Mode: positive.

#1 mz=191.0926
191.0918;11 = C9H11N4O+ (precursor)
174.0662;100 = C9H8N3O+
173.1075;2
163.0587;6
146.0712;7 = C8H8N3+
126.8946;15
121.1015;2
120.0810;21 = C8H10N+
119.0607;5 = C7H7N2+
Assignment: Ion C9H11N4O+, likely [M+H]+ of C9H10N4O; structure open. Confidence 0.91. It comes off at 6.2 min.

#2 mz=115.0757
115.0757;47 = C6H11O2+ (precursor)
106.9794;4
105.9353;3
97.0653;100 = C6H9O+
97.0290;5
90.9482;4
88.9690;16
87.0557;4
87.0446;17 = C4H7O2+
73.9455;3
73.0655;59 = C4H9O+
73.0291;3
72.9379;3
72.0814;2
71.9299;3
70.9585;3
70.0658;9
Assignment: Ion C6H11O2+, likely [M+H]+ of C6H10O2; structure open. Likely class: Lactones. Confidence 0.98. It comes off at 6.7 min.
Ranked candidates for C6H10O2 [M+H]+: 5-Hexanolide, CC1CCCC(=O)O1, p=18% | 3-hexenoic acid, CCC=CCC(=O)O, p=8% | Hexane-2,5-dione, CC(=O)CCC(C)=O, p=4% | 4-ethyl-4-methyloxetan-2-one, CCC1(C)CC(=O)O1, p=3% | Gamma-Caprolactone, CCC1CCC(=O)O1, p=3% | something else, p=64%

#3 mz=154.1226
154.1226;100 = C9H16NO+ (precursor)
138.0187;8
137.0962;42 = C9H13O+
137.0345;54
136.1119;6 = C9H14N+
136.0756;13
136.0393;6
126.0914;7 = C7H12NO+
126.0551;17
119.0858;8 = C9H11+
119.0242;16
113.0002;5
112.1124;7 = C7H14N+
112.0760;17 = C6H10NO+
112.0395;6
109.1015;95 = C8H13+
109.0652;6 = C7H9O+
108.0816;5 = C7H10N+
108.0447;7
98.0605;35 = C5H8NO+
95.0860;47 = C7H11+
95.0497;17 = C6H7O+
93.0704;13 = C7H9+
86.0969;21 = C5H12N+
84.0449;11 = C4H6NO+
81.0705;11 = C6H9+
81.0341;13 = C5H5O+
70.0658;6 = C4H8N+
Assignment: The ion is C9H16NO+. Confidence 0.99. It comes off at 5.2 min.

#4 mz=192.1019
192.1018;100 = C11H14NO2+ (precursor)
174.1038;4
174.0913;12 = C11H12NO+
174.0548;7
168.9400;20
164.1070;3 = C10H14NO+
164.0710;4 = C9H10NO2+
151.9774;3
150.9295;4
150.0661;3
150.0550;10 = C8H8NO2+
149.0588;13
146.0963;24 = C10H12N+
146.0600;12 = C9H8NO+
145.9236;11
134.0967;4 = C9H12N+
133.0652;9 = C9H9O+
129.0704;4 = C10H9+
127.9136;4
123.0681;15 = C7H9NO+•
122.0600;3 = C7H8NO+
120.0808;5 = C8H10N+
118.0654;6 = C8H8N+
113.9639;6
109.9037;8
105.0702;7 = C8H9+
94.0655;5 = C6H8N+
81.0342;4 = C5H5O+
Assignment: The ion is C11H14NO2+. Confidence 0.95. It comes off at 5.8 min.

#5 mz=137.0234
137.0237;20 = C7H5O3+ (precursor)
127.0392;3
119.0496;3
109.1015;6
109.0765;4
109.0651;7
109.0287;39 = C6H5O2+
95.0860;5
95.0496;5
94.0657;3
93.0704;9
93.0343;2
92.0581;14
91.0547;14
81.0705;11
81.0341;100 = C5H5O+
79.0549;3
Assignment: The ion is C7H5O3+. Confidence 1.00. It comes off at 5.5 min.

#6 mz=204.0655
204.0655;100 = C11H10NO3+ (precursor)
176.0706;15 = C10H10NO2+
148.0758;3 = C9H10NO+
144.0656;4
138.0549;2 = C7H8NO2+
136.0396;2 = C7H6NO2+
132.0654;1
126.0552;5
122.0239;1
117.0744;8
116.0709;7
115.0588;2
114.0553;7
109.0526;29 = C6H7NO+•
98.0605;2
96.0449;1 = C5H6NO+
89.0431;3
88.0399;5 = C3H6NO2+
86.0605;2
84.0450;3 = C4H6NO+
83.0689;2
82.0657;2
81.0341;1 = C5H5O+
80.0500;1 = C5H6N+
75.0640;1
74.0607;3
71.0692;1
70.0658;2
Assignment: Ion C11H10NO3+, likely [M+H]+ of C11H9NO3; structure open. Confidence 0.85. It comes off at 5.5 min.

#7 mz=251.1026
251.1022;4 = C12H15N2O4+ (precursor)
233.0920;100 = C12H13N2O3+
215.0816;32 = C12H11N2O2+
205.0973;32 = C11H13N2O2+
204.0896;6
198.0791;4
197.0709;3
187.0866;35 = C11H11N2O+
177.0657;4
160.0759;3
159.0916;4
159.0554;6 = C9H7N2O+
146.0839;3
119.0607;10 = C7H7N2+
110.0604;2
82.0658;2
81.0580;4
Assignment: The ion is C12H15N2O4+. Confidence 0.99. It comes off at 5.9 min.

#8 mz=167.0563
167.0565;100 = C6H7N4O2+ (precursor)
149.1323;2
149.0963;2
149.0710;9
149.0597;4
143.9272;2
139.0866;2
131.0606;2
128.0456;10 = C4H6N3O2+
125.0711;35
125.0601;7
121.1012;3
121.0845;5
121.0762;10
121.0651;3
119.0605;3
111.0557;2
110.0352;48 = C4H4N3O+
109.1016;2
108.0697;2
107.0858;5
107.0608;5
93.0704;4
84.9604;2
84.0450;11 = C4H6NO+
83.0610;24 = C4H7N2+
81.0705;2
79.0548;2
Assignment: Ion C6H7N4O2+, likely [M+H]+ of C6H6N4O2; structure open. Confidence 0.97. It comes off at 6.9 min.
Ranked candidates for C6H6N4O2 [M+H]+: 1-Methylxanthine, Cn1c(=O)[nH]c2nc[nH]c2c1=O, p=25% | 3-imino-5-methylpyrrolo[3,4-c]pyrazole-4,6-diol, Cn1c(O)c2c(c1O)C(=N)N=N2, p=3% | something else, p=72%

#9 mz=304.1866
286.1759;8 = C13H24N3O4+
255.9932;2
243.1338;6 = C11H19N2O4+
233.1497;15 = C10H21N2O4+
215.1397;3
209.1281;2
203.1391;8 = C9H19N2O3+
197.1282;7 = C10H17N2O2+
191.0938;5
187.1439;4 = C9H19N2O2+
173.0922;80 = C7H13N2O3+
157.1334;3
155.0815;6 = C7H11N2O2+
145.0972;100 = C6H13N2O2+
141.1387;3
132.1021;32 = C6H14NO2+
127.0867;16 = C6H11N2O+
110.0603;14 = C6H8NO+
101.0714;15 = C4H9N2O+
100.0762;48 = C5H10NO+
86.0970;38 = C5H12N+
84.0813;3
84.0451;6 = C4H6NO+
83.0610;10 = C4H7N2+
82.0658;3
74.0607;58 = C3H8NO+
72.0816;2
70.0658;3
Assignment: Ion C13H26N3O5+, likely [M+H]+ of C13H25N3O5; structure open. Confidence 1.00. It comes off at 6.8 min.
Ranked candidates for C13H25N3O5 [M+H]+: Ala-Thr-Leu, CC(C)CC(NC(=O)C(NC(=O)C(C)N)C(C)O)C(=O)O, p=11% | Thr-Ala-Leu, CC(C)CC(NC(=O)C(C)NC(=O)C(N)C(C)O)C(=O)O, p=6% | Ala-Thr-Ile, CCC(C)C(NC(=O)C(NC(=O)C(C)N)C(C)O)C(=O)O, p=4% | something else, p=79%

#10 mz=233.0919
233.0918;100 = C12H13N2O3+ (precursor)
215.1438;3
215.0814;29 = C12H11N2O2+
205.0972;28 = C11H13N2O2+
205.0379;2
204.0893;5 = C11H12N2O2+•
201.1020;7
198.0784;3
189.1133;2
187.1481;3
187.0867;38 = C11H11N2O+
177.0658;3 = C9H9N2O2+
169.0755;2 = C11H9N2+
160.0756;4 = C10H10NO+
159.0916;3 = C10H11N2+
159.0555;6 = C9H7N2O+
147.0916;3 = C9H11N2+
146.0831;4 = C9H10N2+•
146.0596;4 = C9H8NO+
120.0660;6
119.0605;9 = C7H7N2+
114.0550;4 = C5H8NO2+
110.0601;3 = C6H8NO+
86.0972;6
81.0578;3
74.0607;5 = C3H8NO+
73.0846;2
72.0814;7
Assignment: The ion is C12H13N2O3+. Confidence 0.99. It comes off at 5.2 min.

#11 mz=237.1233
237.1236;14 = C12H17N2O3+ (precursor)
219.0766;8
191.1179;5 = C11H15N2O+
179.0815;3
177.0660;8 = C9H9N2O2+
166.0863;83 = C9H12NO2+
159.0553;3
149.0596;3
131.0493;3
120.0810;100 = C8H10N+
Assignment: Ion C12H17N2O3+, likely [M+H]+ of C12H16N2O3; structure open. Likely class: Carboxylic acids and derivatives. Confidence 0.99. It comes off at 5.9 min.
Ranked candidates for C12H16N2O3 [M+H]+: Ala-phe, CC(N)C(=O)NC(Cc1ccccc1)C(=O)O, p=30% | something else, p=70%

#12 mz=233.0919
233.0918;100 = C12H13N2O3+ (precursor)
215.0815;33 = C12H11N2O2+
205.0971;32 = C11H13N2O2+
204.0893;5 = C11H12N2O2+•
201.1021;10
198.0782;4 = C12H10N2O+•
197.0708;3 = C12H9N2O+
187.1480;2
187.0866;40 = C11H11N2O+
186.0790;2
177.0661;4 = C9H9N2O2+
171.0552;3 = C10H7N2O+
169.0758;2 = C11H9N2+
160.0756;3 = C10H10NO+
159.0913;3 = C10H11N2+
159.0549;5 = C9H7N2O+
146.0839;4
146.0597;4 = C9H8NO+
145.1013;2 = C11H13+
132.1020;4
119.0607;10 = C7H7N2+
110.0603;2 = C6H8NO+
86.0970;6
82.0658;3 = C5H8N+
81.0579;4
80.0499;2 = C5H6N+
74.0606;4 = C3H8NO+
72.0814;3
Assignment: The ion is C12H13N2O3+. Confidence 0.99. It comes off at 5.6 min.

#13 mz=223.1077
223.1078;100 = C11H15N2O3+ (precursor)
205.0973;61 = C11H13N2O2+
195.1129;1
187.0867;14 = C11H11N2O+
177.1023;1
177.0661;7 = C9H9N2O2+
175.0867;2
166.0862;3 = C9H12NO2+
161.0710;2
159.0912;3 = C10H11N2+
159.0554;7 = C9H7N2O+
147.0918;3 = C9H11N2+
146.0838;5
137.0958;2
120.0811;10 = C8H10N+
108.0447;2
86.0967;1
84.0812;1
82.0657;3 = C5H8N+
80.0498;1
70.0655;2
Assignment: Ion C11H15N2O3+, likely [M+H]+ of C11H14N2O3; structure open. Confidence 0.85. It comes off at 6.5 min.

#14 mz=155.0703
155.0703;100 = C8H11O3+ (precursor)
138.0991;2
137.0710;5
137.0598;7 = C8H9O2+
127.0867;5
127.0755;5 = C7H11O2+
127.0391;5 = C6H7O3+
113.0599;2 = C6H9O2+
113.0350;2
110.1049;5
109.1016;3
109.0651;17 = C7H9O+
109.0288;10 = C6H5O2+
99.0921;2
99.0445;12 = C5H7O2+
98.9847;2
96.0895;3
95.0859;2
95.0496;6 = C6H7O+
91.0548;5 = C7H7+
84.0813;3
83.0134;2 = C4H3O2+
82.0658;3
81.0705;18 = C6H9+
81.0341;21 = C5H5O+
79.0549;4 = C6H7+
71.0498;17 = C4H7O+
70.0658;6
Assignment: C8H11O3+ fits the precursor and fragments; [M+H]+ of C8H10O3. Structure not assigned. It comes off at 5.3 min.

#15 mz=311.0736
311.0736;100 = C12H16NaO8+ (precursor)
295.9872;1
293.1510;2
293.1158;2
280.0901;3
254.1113;3
252.0951;1
237.0848;8
223.1082;4
205.0971;7
189.0151;3
187.0877;2
185.0423;26 = C6H10NaO5+
167.0567;3
153.8803;1
149.1073;4
149.0210;50 = C6H6NaO3+
136.0759;8
135.0553;3
126.0559;2
97.9357;1
95.0855;1
91.0547;1
85.0290;2
Assignment: Ion C12H16NaO8+, likely [M+Na]+ of C12H16O8; structure open. Confidence 0.98. It comes off at 5.9 min.

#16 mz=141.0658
141.0659;67 = C6H9N2O2+ (precursor)
124.0839;14
123.0805;3
123.0552;2
123.0443;17
113.0712;100 = C5H9N2O+
111.0444;3
99.1001;3
99.0638;3
99.0558;5 = C4H7N2O+
99.0446;8 = C5H7O2+
98.1050;4
98.0608;3
97.0652;4
96.0893;30
95.0859;14
95.0608;4
95.0497;13
94.0739;2
82.0737;4
81.0704;4
81.0341;11 = C5H5O+
79.0548;3
73.0849;3
72.0815;6
72.0450;5 = C3H6NO+
71.0499;4
70.0658;91 = C4H8N+
Assignment: The ion is C6H9N2O2+. Confidence 1.00. It comes off at 5.0 min.

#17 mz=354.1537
354.1548;100 = C17H24NO7+ (precursor)
336.1442;35 = C17H22NO6+
322.1286;19 = C16H20NO6+
308.1504;1
304.1221;1
264.1239;1
234.1125;1
218.1167;4
204.1023;3 = C12H14NO2+
192.1017;15 = C11H14NO2+
192.0655;1
191.0942;1
182.0819;1
178.0864;11 = C10H12NO2+
174.0919;2 = C11H12NO+
174.0549;1
173.0926;1
160.0759;1
145.0973;2
136.0761;1
132.0808;1
117.0580;1
115.0545;1 = C9H7+
110.0608;1
100.0760;1
97.0287;4 = C5H5O2+
80.0499;1
74.0608;1
Assignment: The ion is C17H24NO7+. Confidence 0.99. It comes off at 5.0 min.

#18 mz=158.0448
158.0449;52 = C6H8NO4+ (precursor)
140.0705;7
130.0653;39
125.0027;13
116.0708;4
116.0345;81 = C4H6NO3+
112.0759;3
112.0397;100 = C5H6NO2+
106.9923;4
98.0606;11
97.0081;8
96.0448;8 = C5H6NO+
88.0399;7 = C3H6NO2+
86.0606;6 = C4H8NO+
84.0450;30 = C4H6NO+
70.0658;3
70.0294;16 = C3H4NO+
Assignment: The ion is C6H8NO4+. Confidence 0.99. It comes off at 6.9 min.
Ranked candidates: 3-hydroxy-2-(2-oxopropanoylamino)propanoic acid, CC(=O)C(=O)NC(CO)C(=O)O as [M+H-H2O]+, p=8% | 2-(ethynylamino)butanedioic acid, C#CNC(CC(=O)O)C(=O)O as [M+H]+, p=8% | Clavam-2-carboxylate, O=C(O)C1CN2C(=O)CC2O1 as [M+H]+, p=4% | something else, p=80%

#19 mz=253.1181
253.1182;100 = C12H17N2O4+ (precursor)
235.1076;19 = C12H15N2O3+
221.0919;6 = C11H13N2O3+
217.0971;3 = C12H13N2O2+
205.0972;31 = C11H13N2O2+
205.0487;2
203.0813;2 = C11H11N2O2+
192.0895;3
191.0815;32 = C10H11N2O2+
189.1023;2 = C11H13N2O+
189.0546;12 = C11H9O3+
187.0869;3 = C11H11N2O+
177.0666;6 = C9H9N2O2+
175.0866;3 = C10H11N2O+
173.0709;12 = C10H9N2O+
166.0861;2 = C9H12NO2+
161.0596;16 = C10H9O2+
159.0554;5 = C9H7N2O+
133.0648;25 = C9H9O+
132.0443;5 = C8H6NO+
131.0492;2 = C9H7O+
120.0812;3 = C8H10N+
119.0495;2 = C8H7O+
115.0546;2 = C9H7+
112.0371;2
105.0702;9 = C8H9+
79.0548;2 = C6H7+
70.0657;2 = C4H8N+
Assignment: Ion C12H17N2O4+, likely [M+H]+ of C12H16N2O4; structure open. Confidence 0.83. It comes off at 6.3 min.

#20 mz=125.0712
125.0711;18 = C6H9N2O+ (precursor)
108.0447;9 = C6H6NO+
107.0606;2
107.0495;3
97.0653;34
97.0289;12
95.0496;4
84.0449;5 = C4H6NO+
83.0609;27 = C4H7N2+
83.0498;19 = C5H7O+
82.0657;100 = C5H8N+
81.0705;6
80.0501;4 = C5H6N+
79.0548;21
79.0185;9 = C5H3O+
Assignment: The ion is C6H9N2O+. Confidence 0.98. It comes off at 5.1 min.

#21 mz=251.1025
251.1028;20 = C12H15N2O4+ (precursor)
233.1539;2
233.1297;3
233.0920;100 = C12H13N2O3+
215.0815;30 = C12H11N2O2+
205.0972;32 = C11H13N2O2+
204.0892;4
198.0791;4
197.0706;2
187.0866;32 = C11H11N2O+
186.0790;2
177.0662;5 = C9H9N2O2+
169.0759;2
160.0755;4 = C10H10NO+
159.0917;4
159.0552;6 = C9H7N2O+
147.0913;2
146.0838;4
127.0389;3
121.1014;2
119.0607;11 = C7H7N2+
110.0602;3
107.0859;2
82.0657;3
81.0704;2
81.0580;4
Assignment: The ion is C12H15N2O4+. Confidence 0.99. It comes off at 5.3 min.

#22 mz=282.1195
260.9918;3
253.9731;11
242.9810;9
234.0756;3
228.0374;3
205.0217;5
204.0183;5
187.0111;3
186.0072;4
155.0816;2
152.0856;15
152.0567;73 = C5H6N5O+
151.0821;32
150.0775;100 = C6H8N5+
130.0655;9 = C9H8N+
127.0868;2
116.0705;2
86.0970;2
70.0658;9 = C4H8N+
Assignment: The ion is C11H16N5O4+. Likely class: Purine nucleosides. Confidence 1.00. It comes off at 6.4 min.

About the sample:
Instrument: Q Exactive
Sample: extract: methanol; medium: MYM; run type: medium control
Study: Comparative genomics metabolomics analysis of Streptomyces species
